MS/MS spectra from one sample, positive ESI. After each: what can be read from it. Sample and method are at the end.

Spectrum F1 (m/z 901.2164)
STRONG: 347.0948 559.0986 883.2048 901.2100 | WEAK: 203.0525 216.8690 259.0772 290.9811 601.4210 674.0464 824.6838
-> Unassigned. Retention time: 7.0 min.

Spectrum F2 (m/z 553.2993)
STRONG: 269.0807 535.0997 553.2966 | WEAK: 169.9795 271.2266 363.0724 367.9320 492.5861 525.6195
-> No annotation. Retention time: 7.0 min.

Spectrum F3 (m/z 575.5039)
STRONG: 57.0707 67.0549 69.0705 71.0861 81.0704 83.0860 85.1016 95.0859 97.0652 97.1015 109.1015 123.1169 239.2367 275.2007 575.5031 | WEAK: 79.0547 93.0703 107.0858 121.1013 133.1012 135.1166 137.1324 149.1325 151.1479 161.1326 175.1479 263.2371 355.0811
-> Composition C37H67O4+; not identified further. Class: Glycerolipids. Retention time: 7.0 min.
Peak assignments: 575.5031 C37H67O4+ (precursor); 275.2007 C18H27O2+; 263.2371 C18H31O+; 239.2367 C16H31O+; 175.1479 C13H19+; 161.1326 C12H17+; 151.1479 C11H19+; 149.1325 C11H17+; 137.1324 C10H17+; 135.1166 C10H15+; 133.1012 C10H13+; 123.1169 C9H15+; 121.1013 C9H13+; 109.1015 C8H13+; 107.0858 C8H11+; 97.1015 C7H13+; 97.0652 C6H9O+; 95.0859 C7H11+; 93.0703 C7H9+; 85.1016 C6H13+; 83.0860 C6H11+; 81.0704 C6H9+; 79.0547 C6H7+; 71.0861 C5H11+; 69.0705 C5H9+; 67.0549 C5H7+; 57.0707 C4H9+

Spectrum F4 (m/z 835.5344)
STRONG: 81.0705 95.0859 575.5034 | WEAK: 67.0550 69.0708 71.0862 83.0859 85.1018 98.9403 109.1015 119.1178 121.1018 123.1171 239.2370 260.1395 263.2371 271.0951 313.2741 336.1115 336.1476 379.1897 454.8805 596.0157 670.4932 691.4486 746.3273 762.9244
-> Ion C43H80O13P+, likely [M+H]+ of C43H79O13P; structure open. Class: Glycerophospholipids. Retention time: 6.9 min.
Peak assignments: 575.5034 C37H67O4+; 313.2741 C19H37O3+; 271.0951 C9H20O7P+; 263.2371 C18H31O+; 239.2370 C16H31O+; 123.1171 C9H15+; 109.1015 C8H13+; 95.0859 C7H11+; 85.1018 C6H13+; 83.0859 C6H11+; 81.0705 C6H9+; 71.0862 C5H11+; 69.0708 C5H9+; 67.0550 C5H7+

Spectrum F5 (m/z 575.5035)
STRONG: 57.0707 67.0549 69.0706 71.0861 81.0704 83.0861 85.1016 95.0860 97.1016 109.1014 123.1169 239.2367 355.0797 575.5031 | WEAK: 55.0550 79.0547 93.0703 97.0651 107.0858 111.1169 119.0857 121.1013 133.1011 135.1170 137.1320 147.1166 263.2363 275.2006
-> Composition C37H67O4+; not identified further. Class: Glycerolipids. Retention time: 7.0 min.
Peak assignments: 575.5031 C37H67O4+ (precursor); 275.2006 C18H27O2+; 263.2363 C18H31O+; 239.2367 C16H31O+; 147.1166 C11H15+; 137.1320 C10H17+; 135.1170 C10H15+; 133.1011 C10H13+; 123.1169 C9H15+; 121.1013 C9H13+; 119.0857 C9H11+; 111.1169 C8H15+; 109.1014 C8H13+; 107.0858 C8H11+; 97.1016 C7H13+; 97.0651 C6H9O+; 95.0860 C7H11+; 93.0703 C7H9+; 85.1016 C6H13+; 83.0861 C6H11+; 81.0704 C6H9+; 79.0547 C6H7+; 71.0861 C5H11+; 69.0706 C5H9+; 67.0549 C5H7+; 57.0707 C4H9+; 55.0550 C4H7+

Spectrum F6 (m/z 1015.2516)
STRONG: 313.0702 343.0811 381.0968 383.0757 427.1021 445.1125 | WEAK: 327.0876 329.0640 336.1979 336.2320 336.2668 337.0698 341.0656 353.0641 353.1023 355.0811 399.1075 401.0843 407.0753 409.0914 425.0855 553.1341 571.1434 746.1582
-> Unknown. Retention time: 7.0 min.

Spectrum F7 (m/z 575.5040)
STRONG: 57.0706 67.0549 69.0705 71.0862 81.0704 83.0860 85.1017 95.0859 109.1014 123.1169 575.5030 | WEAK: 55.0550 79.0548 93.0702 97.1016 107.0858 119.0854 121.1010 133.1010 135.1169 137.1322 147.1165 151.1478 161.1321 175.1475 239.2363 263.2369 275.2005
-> Composition C37H67O4+; not identified further. Class: Glycerolipids. Retention time: 6.9 min.
Peak assignments: 575.5030 C37H67O4+ (precursor); 275.2005 C18H27O2+; 263.2369 C18H31O+; 239.2363 C16H31O+; 175.1475 C13H19+; 161.1321 C12H17+; 151.1478 C11H19+; 147.1165 C11H15+; 137.1322 C10H17+; 135.1169 C10H15+; 133.1010 C10H13+; 123.1169 C9H15+; 121.1010 C9H13+; 119.0854 C9H11+; 109.1014 C8H13+; 107.0858 C8H11+; 97.1016 C7H13+; 95.0859 C7H11+; 93.0702 C7H9+; 85.1017 C6H13+; 83.0860 C6H11+; 81.0704 C6H9+; 79.0548 C6H7+; 71.0862 C5H11+; 69.0705 C5H9+; 67.0549 C5H7+; 57.0706 C4H9+; 55.0550 C4H7+

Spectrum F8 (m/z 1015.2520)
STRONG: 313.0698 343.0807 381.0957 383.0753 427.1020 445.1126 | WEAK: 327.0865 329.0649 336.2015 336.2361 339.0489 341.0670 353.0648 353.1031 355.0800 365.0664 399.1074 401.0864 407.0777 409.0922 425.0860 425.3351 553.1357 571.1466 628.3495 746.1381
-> Unknown. Retention time: 7.0 min.

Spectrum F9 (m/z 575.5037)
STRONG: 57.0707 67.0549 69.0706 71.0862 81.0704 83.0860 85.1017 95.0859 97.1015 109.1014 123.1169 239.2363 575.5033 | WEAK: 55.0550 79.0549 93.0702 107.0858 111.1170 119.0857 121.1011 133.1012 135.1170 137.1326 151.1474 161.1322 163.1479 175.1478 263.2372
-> Composition C37H67O4+; not identified further. Retention time: 6.8 min.
Peak assignments: 575.5033 C37H67O4+ (precursor); 263.2372 C18H31O+; 239.2363 C16H31O+; 175.1478 C13H19+; 163.1479 C12H19+; 161.1322 C12H17+; 151.1474 C11H19+; 137.1326 C10H17+; 135.1170 C10H15+; 133.1012 C10H13+; 123.1169 C9H15+; 121.1011 C9H13+; 119.0857 C9H11+; 111.1170 C8H15+; 109.1014 C8H13+; 107.0858 C8H11+; 97.1015 C7H13+; 95.0859 C7H11+; 93.0702 C7H9+; 85.1017 C6H13+; 83.0860 C6H11+; 81.0704 C6H9+; 79.0549 C6H7+; 71.0862 C5H11+; 69.0706 C5H9+; 67.0549 C5H7+; 57.0707 C4H9+; 55.0550 C4H7+

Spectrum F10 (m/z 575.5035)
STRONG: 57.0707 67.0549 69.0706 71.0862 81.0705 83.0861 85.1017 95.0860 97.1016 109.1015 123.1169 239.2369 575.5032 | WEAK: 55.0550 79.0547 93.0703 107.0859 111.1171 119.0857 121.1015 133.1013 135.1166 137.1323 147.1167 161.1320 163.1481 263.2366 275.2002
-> Composition C37H67O4+; not identified further. Class: Glycerolipids. Retention time: 7.0 min.
Peak assignments: 575.5032 C37H67O4+ (precursor); 275.2002 C18H27O2+; 263.2366 C18H31O+; 239.2369 C16H31O+; 163.1481 C12H19+; 161.1320 C12H17+; 147.1167 C11H15+; 137.1323 C10H17+; 135.1166 C10H15+; 133.1013 C10H13+; 123.1169 C9H15+; 121.1015 C9H13+; 119.0857 C9H11+; 111.1171 C8H15+; 109.1015 C8H13+; 107.0859 C8H11+; 97.1016 C7H13+; 95.0860 C7H11+; 93.0703 C7H9+; 85.1017 C6H13+; 83.0861 C6H11+; 81.0705 C6H9+; 79.0547 C6H7+; 71.0862 C5H11+; 69.0706 C5H9+; 67.0549 C5H7+; 57.0707 C4H9+; 55.0550 C4H7+

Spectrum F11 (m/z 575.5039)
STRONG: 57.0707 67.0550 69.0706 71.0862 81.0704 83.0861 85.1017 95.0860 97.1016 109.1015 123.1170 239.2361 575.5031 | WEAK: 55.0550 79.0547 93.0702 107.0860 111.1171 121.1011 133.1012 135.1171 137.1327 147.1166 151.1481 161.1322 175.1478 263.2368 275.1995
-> Composition C37H67O4+; not identified further. Retention time: 6.9 min.
Peak assignments: 575.5031 C37H67O4+ (precursor); 275.1995 C18H27O2+; 263.2368 C18H31O+; 239.2361 C16H31O+; 175.1478 C13H19+; 161.1322 C12H17+; 151.1481 C11H19+; 147.1166 C11H15+; 137.1327 C10H17+; 135.1171 C10H15+; 133.1012 C10H13+; 123.1170 C9H15+; 121.1011 C9H13+; 111.1171 C8H15+; 109.1015 C8H13+; 107.0860 C8H11+; 97.1016 C7H13+; 95.0860 C7H11+; 93.0702 C7H9+; 85.1017 C6H13+; 83.0861 C6H11+; 81.0704 C6H9+; 79.0547 C6H7+; 71.0862 C5H11+; 69.0706 C5H9+; 67.0550 C5H7+; 57.0707 C4H9+; 55.0550 C4H7+

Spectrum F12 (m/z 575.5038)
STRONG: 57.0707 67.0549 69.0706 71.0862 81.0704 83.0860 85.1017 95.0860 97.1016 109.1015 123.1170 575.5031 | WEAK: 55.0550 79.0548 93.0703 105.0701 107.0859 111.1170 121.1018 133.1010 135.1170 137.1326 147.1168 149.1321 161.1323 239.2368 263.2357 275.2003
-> Composition C37H67O4+; not identified further. Class: Glycerolipids. Retention time: 6.9 min.
Peak assignments: 575.5031 C37H67O4+ (precursor); 275.2003 C18H27O2+; 239.2368 C16H31O+; 161.1323 C12H17+; 149.1321 C11H17+; 147.1168 C11H15+; 137.1326 C10H17+; 135.1170 C10H15+; 133.1010 C10H13+; 123.1170 C9H15+; 121.1018 C9H13+; 111.1170 C8H15+; 109.1015 C8H13+; 107.0859 C8H11+; 105.0701 C8H9+; 97.1016 C7H13+; 95.0860 C7H11+; 93.0703 C7H9+; 85.1017 C6H13+; 83.0860 C6H11+; 81.0704 C6H9+; 79.0548 C6H7+; 71.0862 C5H11+; 69.0706 C5H9+; 67.0549 C5H7+; 57.0707 C4H9+; 55.0550 C4H7+

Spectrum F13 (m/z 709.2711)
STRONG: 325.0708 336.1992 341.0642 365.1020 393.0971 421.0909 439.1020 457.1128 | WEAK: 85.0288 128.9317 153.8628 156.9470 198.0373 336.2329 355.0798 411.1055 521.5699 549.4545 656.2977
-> Unassigned. Retention time: 6.8 min.

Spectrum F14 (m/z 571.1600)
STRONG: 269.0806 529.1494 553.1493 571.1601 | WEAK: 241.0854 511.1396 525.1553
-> Ion C32H27O10+, likely [M+H]+ of C32H26O10; structure open. Retention time: 7.0 min.
Peak assignments: 571.1601 C32H27O10+ (precursor); 553.1493 C32H25O9+ (loss of H2O); 529.1494 C30H25O9+ (loss of C2H2O); 525.1553 C31H25O8+ (loss of CH2O2); 511.1396 C30H23O8+ (loss of C2H4O2); 269.0806 C16H13O4+

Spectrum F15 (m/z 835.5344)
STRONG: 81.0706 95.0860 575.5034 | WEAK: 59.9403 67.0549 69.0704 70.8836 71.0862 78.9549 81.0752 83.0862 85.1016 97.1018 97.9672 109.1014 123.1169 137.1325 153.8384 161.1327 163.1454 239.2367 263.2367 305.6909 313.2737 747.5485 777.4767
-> Ion C43H80O13P+, likely [M+H]+ of C43H79O13P; structure open. Retention time: 6.9 min.
Peak assignments: 575.5034 C37H67O4+; 313.2737 C19H37O3+; 263.2367 C18H31O+; 239.2367 C16H31O+; 123.1169 C9H15+; 109.1014 C8H13+; 95.0860 C7H11+; 85.1016 C6H13+; 83.0862 C6H11+; 81.0706 C6H9+; 71.0862 C5H11+; 67.0549 C5H7+

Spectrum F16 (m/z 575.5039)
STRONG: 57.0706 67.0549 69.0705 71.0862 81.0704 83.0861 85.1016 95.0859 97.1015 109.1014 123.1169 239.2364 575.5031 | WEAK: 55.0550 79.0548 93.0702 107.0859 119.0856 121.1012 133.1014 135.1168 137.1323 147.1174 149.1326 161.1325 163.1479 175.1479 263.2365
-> Composition C37H67O4+; not identified further. Class: Glycerolipids. Retention time: 6.9 min.
Peak assignments: 575.5031 C37H67O4+ (precursor); 263.2365 C18H31O+; 239.2364 C16H31O+; 175.1479 C13H19+; 163.1479 C12H19+; 161.1325 C12H17+; 149.1326 C11H17+; 147.1174 C11H15+; 137.1323 C10H17+; 135.1168 C10H15+; 133.1014 C10H13+; 123.1169 C9H15+; 121.1012 C9H13+; 119.0856 C9H11+; 109.1014 C8H13+; 107.0859 C8H11+; 97.1015 C7H13+; 95.0859 C7H11+; 93.0702 C7H9+; 85.1016 C6H13+; 83.0861 C6H11+; 81.0704 C6H9+; 79.0548 C6H7+; 71.0862 C5H11+; 69.0705 C5H9+; 67.0549 C5H7+; 57.0706 C4H9+; 55.0550 C4H7+

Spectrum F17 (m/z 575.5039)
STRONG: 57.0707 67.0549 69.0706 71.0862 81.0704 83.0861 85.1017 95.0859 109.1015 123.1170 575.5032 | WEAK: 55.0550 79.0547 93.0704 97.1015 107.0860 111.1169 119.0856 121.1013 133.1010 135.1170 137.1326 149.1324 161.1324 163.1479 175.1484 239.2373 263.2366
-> Composition C37H67O4+; not identified further. Retention time: 6.9 min.
Peak assignments: 575.5032 C37H67O4+ (precursor); 263.2366 C18H31O+; 239.2373 C16H31O+; 175.1484 C13H19+; 163.1479 C12H19+; 161.1324 C12H17+; 149.1324 C11H17+; 137.1326 C10H17+; 135.1170 C10H15+; 133.1010 C10H13+; 123.1170 C9H15+; 121.1013 C9H13+; 119.0856 C9H11+; 111.1169 C8H15+; 109.1015 C8H13+; 107.0860 C8H11+; 97.1015 C7H13+; 95.0859 C7H11+; 93.0704 C7H9+; 85.1017 C6H13+; 83.0861 C6H11+; 81.0704 C6H9+; 79.0547 C6H7+; 71.0862 C5H11+; 69.0706 C5H9+; 67.0549 C5H7+; 57.0707 C4H9+; 55.0550 C4H7+

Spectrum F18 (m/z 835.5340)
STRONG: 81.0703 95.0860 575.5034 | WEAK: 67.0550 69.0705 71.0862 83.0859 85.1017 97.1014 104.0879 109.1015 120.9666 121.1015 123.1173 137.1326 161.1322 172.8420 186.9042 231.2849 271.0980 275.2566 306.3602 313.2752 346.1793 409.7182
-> Ion C43H80O13P+, likely [M+H]+ of C43H79O13P; structure open. Class: Glycerophospholipids. Retention time: 6.9 min.
Peak assignments: 575.5034 C37H67O4+; 271.0980 C16H15O4+; 123.1173 C9H15+; 109.1015 C8H13+; 95.0860 C7H11+; 85.1017 C6H13+; 83.0859 C6H11+; 81.0703 C6H9+; 71.0862 C5H11+; 67.0550 C5H7+

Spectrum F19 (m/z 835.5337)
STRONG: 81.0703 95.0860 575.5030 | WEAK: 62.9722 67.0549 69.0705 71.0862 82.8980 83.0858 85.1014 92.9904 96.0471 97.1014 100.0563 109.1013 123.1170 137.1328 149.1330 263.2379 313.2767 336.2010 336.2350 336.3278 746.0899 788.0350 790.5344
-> Ion C43H80O13P+, likely [M+H]+ of C43H79O13P; structure open. Class: Glycerophospholipids. Retention time: 7.0 min.
Peak assignments: 575.5030 C37H67O4+; 123.1170 C9H15+; 109.1013 C8H13+; 97.1014 C7H13+; 95.0860 C7H11+; 85.1014 C6H13+; 81.0703 C6H9+; 71.0862 C5H11+; 67.0549 C5H7+

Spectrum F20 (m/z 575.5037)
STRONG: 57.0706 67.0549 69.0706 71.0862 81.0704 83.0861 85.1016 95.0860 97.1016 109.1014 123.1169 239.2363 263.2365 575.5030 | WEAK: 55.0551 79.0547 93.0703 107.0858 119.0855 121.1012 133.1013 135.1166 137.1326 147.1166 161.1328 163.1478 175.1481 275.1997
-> Composition C37H67O4+; not identified further. Class: Glycerolipids. Retention time: 6.9 min.
Peak assignments: 575.5030 C37H67O4+ (precursor); 275.1997 C18H27O2+; 263.2365 C18H31O+; 239.2363 C16H31O+; 175.1481 C13H19+; 163.1478 C12H19+; 161.1328 C12H17+; 147.1166 C11H15+; 137.1326 C10H17+; 135.1166 C10H15+; 133.1013 C10H13+; 123.1169 C9H15+; 121.1012 C9H13+; 119.0855 C9H11+; 109.1014 C8H13+; 107.0858 C8H11+; 97.1016 C7H13+; 95.0860 C7H11+; 93.0703 C7H9+; 85.1016 C6H13+; 83.0861 C6H11+; 81.0704 C6H9+; 79.0547 C6H7+; 71.0862 C5H11+; 69.0706 C5H9+; 67.0549 C5H7+; 57.0706 C4H9+; 55.0551 C4H7+

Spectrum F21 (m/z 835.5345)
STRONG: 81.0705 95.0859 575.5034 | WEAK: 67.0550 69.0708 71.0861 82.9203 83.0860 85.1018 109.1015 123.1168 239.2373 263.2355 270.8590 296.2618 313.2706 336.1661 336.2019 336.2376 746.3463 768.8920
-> Ion C43H80O13P+, likely [M+H]+ of C43H79O13P; structure open. Class: Glycerophospholipids. Retention time: 6.9 min.
Peak assignments: 575.5034 C37H67O4+; 239.2373 C16H31O+; 109.1015 C8H13+; 95.0859 C7H11+; 85.1018 C6H13+; 83.0860 C6H11+; 81.0705 C6H9+; 71.0861 C5H11+; 69.0708 C5H9+; 67.0550 C5H7+

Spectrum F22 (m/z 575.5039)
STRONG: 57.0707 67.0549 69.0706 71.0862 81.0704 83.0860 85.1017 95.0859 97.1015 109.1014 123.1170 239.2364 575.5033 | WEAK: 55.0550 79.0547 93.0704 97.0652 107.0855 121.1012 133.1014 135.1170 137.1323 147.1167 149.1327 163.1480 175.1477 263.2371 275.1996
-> Composition C37H67O4+; not identified further. Class: Glycerolipids. Retention time: 6.9 min.
Peak assignments: 575.5033 C37H67O4+ (precursor); 275.1996 C18H27O2+; 263.2371 C18H31O+; 239.2364 C16H31O+; 175.1477 C13H19+; 163.1480 C12H19+; 149.1327 C11H17+; 147.1167 C11H15+; 137.1323 C10H17+; 135.1170 C10H15+; 133.1014 C10H13+; 123.1170 C9H15+; 121.1012 C9H13+; 109.1014 C8H13+; 107.0855 C8H11+; 97.1015 C7H13+; 97.0652 C6H9O+; 95.0859 C7H11+; 93.0704 C7H9+; 85.1017 C6H13+; 83.0860 C6H11+; 81.0704 C6H9+; 79.0547 C6H7+; 71.0862 C5H11+; 69.0706 C5H9+; 67.0549 C5H7+; 57.0707 C4H9+; 55.0550 C4H7+

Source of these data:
Organism: Senna hebecarpa
Acquired on: Orbitrap Fusion
Setting: botanical garden, adult live plants
Project: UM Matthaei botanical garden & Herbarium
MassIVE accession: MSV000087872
